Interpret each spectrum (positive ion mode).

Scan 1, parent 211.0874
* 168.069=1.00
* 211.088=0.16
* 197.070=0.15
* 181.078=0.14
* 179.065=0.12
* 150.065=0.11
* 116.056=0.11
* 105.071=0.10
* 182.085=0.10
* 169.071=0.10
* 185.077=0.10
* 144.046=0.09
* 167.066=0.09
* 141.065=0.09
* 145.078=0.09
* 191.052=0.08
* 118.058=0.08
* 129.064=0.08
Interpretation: Ion C13H11N2O+, likely [M+H]+ of C13H10N2O; structure open. tR 220 s.
Possible structures (probability): 25% Pyocyanin, C[n+]1c2ccccc2nc2c([O-])cccc21 as [M+H]+; 12% 1-Methoxyphenazine, COc1cccc2nc3ccccc3nc12 as [M+H]+; 8% C[n+]1c2ccccc2nc2cc(O)ccc21 as [M]+; 55% other
Fragment ions: 144.046 C9H6NO+ (C4H5N lost); 181.078 C12H9N2+ (CH2O lost); 197.070 C12H9N2O+ (CH2 lost); 211.088 precursor

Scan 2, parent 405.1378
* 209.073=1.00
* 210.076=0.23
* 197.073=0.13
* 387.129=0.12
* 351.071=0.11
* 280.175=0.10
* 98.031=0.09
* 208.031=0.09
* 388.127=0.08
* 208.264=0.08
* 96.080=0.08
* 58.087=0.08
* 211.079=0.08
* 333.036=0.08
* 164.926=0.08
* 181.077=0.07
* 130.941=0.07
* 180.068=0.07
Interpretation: Formula only (level 4): C21H22ClFN2O3, [M+H]+. tR 409 s.
Fragment ions: 96.080 C6H10N+; 208.031 C11H8ClFN+; 387.129 C21H21ClFN2O2+ (H2O lost)

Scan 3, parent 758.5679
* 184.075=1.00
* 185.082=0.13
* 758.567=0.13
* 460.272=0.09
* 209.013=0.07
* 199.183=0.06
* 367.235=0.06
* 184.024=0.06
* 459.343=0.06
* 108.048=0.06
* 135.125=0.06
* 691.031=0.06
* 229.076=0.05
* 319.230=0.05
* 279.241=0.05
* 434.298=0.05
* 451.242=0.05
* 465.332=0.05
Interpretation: phosphatidylcholine; PC 34:2; C42H80NO8P; [M+H]+. tR 450 s.
Fragment ions: 184.024 C7H6NO5+; 185.082 C9H13O4+; 451.242 C21H40O8P+; 465.332 C24H50O6P+; 758.567 precursor

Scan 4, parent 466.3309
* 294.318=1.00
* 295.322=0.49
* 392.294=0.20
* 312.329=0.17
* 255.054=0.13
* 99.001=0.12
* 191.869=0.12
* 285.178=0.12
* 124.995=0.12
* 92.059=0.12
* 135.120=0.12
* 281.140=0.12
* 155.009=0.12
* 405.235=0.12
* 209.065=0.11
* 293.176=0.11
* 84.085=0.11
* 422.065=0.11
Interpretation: The ion is C23H49NO6P+. tR 457 s.
Fragment ions: 294.318 C20H40N+; 312.329 C20H42NO+; 392.294 C20H43NO4P+ (C3H6O2 lost)

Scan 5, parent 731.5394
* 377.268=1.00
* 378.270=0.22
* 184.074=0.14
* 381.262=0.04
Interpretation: The ion is C42H76NaO8+. tR 482 s.

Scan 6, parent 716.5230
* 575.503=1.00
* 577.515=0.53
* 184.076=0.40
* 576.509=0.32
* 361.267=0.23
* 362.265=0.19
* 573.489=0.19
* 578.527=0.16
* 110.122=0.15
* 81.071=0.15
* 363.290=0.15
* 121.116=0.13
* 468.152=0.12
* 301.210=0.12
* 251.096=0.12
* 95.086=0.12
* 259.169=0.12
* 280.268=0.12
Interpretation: The ion is C39H75NO8P+. tR 482 s.
Fragment ions: 81.071 C6H9+; 95.086 C7H11+; 184.076 C12H10NO+; 259.169 C17H23O2+; 363.290 C23H39O3+; 573.489 C37H65O4+; 575.503 C37H67O4+

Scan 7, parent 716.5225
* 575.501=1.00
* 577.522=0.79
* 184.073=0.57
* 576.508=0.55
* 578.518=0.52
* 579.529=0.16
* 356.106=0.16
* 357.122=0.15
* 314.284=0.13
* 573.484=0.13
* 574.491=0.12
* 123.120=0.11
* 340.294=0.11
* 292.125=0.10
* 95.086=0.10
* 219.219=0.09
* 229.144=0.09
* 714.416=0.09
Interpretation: The ion is C39H75NO8P+. tR 520 s.
Fragment ions: 95.086 C7H11+; 184.073 C5H15NO4P+; 229.144 C12H21O4+; 314.284 C22H36N+; 574.491 C33H69NO4P+; 575.501 C37H67O4+; 576.508 C33H71NO4P+; 577.522 C37H69O4+

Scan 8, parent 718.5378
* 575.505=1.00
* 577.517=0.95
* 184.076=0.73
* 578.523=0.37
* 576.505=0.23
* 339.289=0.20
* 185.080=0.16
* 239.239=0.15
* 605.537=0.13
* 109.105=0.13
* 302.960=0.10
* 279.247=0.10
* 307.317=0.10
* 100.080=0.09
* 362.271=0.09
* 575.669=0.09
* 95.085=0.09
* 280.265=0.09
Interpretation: The ion is C39H77NO8P+. tR 521 s.
Fragment ions: 95.085 C7H11+; 184.076 C12H10NO+; 239.239 C16H31O+; 280.265 C18H34NO+; 339.289 C21H39O3+; 362.271 C22H36NO3+; 575.505 C37H67O4+; 577.517 C37H69O4+

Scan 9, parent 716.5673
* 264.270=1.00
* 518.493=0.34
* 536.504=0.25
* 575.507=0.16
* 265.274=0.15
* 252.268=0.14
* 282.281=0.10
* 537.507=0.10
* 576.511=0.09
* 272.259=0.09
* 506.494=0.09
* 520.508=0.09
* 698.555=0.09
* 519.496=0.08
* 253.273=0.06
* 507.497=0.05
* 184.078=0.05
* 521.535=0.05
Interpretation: Level 3: C40H77NO9 | [M+H]+ | HexCer 34:1;O3 or isomer. tR 640 s.
Fragment ions: 252.268 C17H34N+; 264.270 C18H34N+; 272.259 C16H34NO2+; 282.281 C18H36NO+; 506.494 C33H64NO2+; 520.508 C34H66NO2+; 536.504 C34H66NO3+

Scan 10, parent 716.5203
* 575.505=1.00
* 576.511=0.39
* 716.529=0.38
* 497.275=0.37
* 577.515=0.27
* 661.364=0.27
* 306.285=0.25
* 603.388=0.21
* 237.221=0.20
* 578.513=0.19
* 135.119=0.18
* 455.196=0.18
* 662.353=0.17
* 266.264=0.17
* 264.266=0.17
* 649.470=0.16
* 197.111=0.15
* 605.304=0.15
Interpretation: Fragments are those of a phosphatidylethanolamine. Mass fits PE 34:2, C39H74NO8P, as [M+H]+. tR 670 s.
Fragment ions: 237.221 C16H29O+; 264.266 C18H34N+; 575.505 C37H67O4+; 578.513 C36H68NO4+; 716.529 precursor

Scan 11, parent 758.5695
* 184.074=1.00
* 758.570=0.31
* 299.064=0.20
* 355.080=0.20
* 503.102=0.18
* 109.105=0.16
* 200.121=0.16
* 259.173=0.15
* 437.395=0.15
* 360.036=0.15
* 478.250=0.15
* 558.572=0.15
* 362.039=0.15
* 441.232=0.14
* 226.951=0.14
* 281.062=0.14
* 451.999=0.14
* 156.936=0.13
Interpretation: Level 3: PC 34:2 | C42H80NO8P | [M+H]+. Only the total of carbons and double bonds is known. tR 739 s.

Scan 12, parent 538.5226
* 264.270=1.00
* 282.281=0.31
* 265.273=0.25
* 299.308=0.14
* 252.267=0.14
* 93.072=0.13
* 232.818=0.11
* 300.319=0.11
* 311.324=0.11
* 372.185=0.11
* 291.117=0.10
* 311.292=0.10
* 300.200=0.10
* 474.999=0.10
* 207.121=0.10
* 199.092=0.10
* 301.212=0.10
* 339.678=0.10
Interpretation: Level 3: Cer 18:1;O2/16:0 | C34H67NO3 | [M+H]+. tR 748 s.
Fragment ions: 252.267 C17H34N+; 264.270 C18H34N+; 282.281 C18H36NO+; 311.292 C20H39O2+

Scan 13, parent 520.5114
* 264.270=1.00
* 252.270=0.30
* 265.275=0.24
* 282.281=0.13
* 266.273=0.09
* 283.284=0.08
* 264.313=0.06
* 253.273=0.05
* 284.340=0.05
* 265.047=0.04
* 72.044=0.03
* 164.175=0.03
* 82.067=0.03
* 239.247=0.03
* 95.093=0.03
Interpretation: Head-group and chain ions give ceramide: Cer 18:1;O2/16:0, C34H67NO3, [M+H-H2O]+. tR 755 s.
Fragment ions: 252.270 C17H34N+; 264.270 C18H34N+; 282.281 C18H36NO+

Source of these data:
Source given for the study: Homo sapiens
Acquired on: maXis
Study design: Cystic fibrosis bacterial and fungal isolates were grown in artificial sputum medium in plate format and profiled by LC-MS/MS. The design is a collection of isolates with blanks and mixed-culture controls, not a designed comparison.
Preparation in this study: Isolates cultured in artificial sputum medium in multiwell plates, extracted and analysed by LC-MS/MS on a maXis qTOF.
Sample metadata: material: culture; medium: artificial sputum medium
Dataset: CF Strains ASM Media
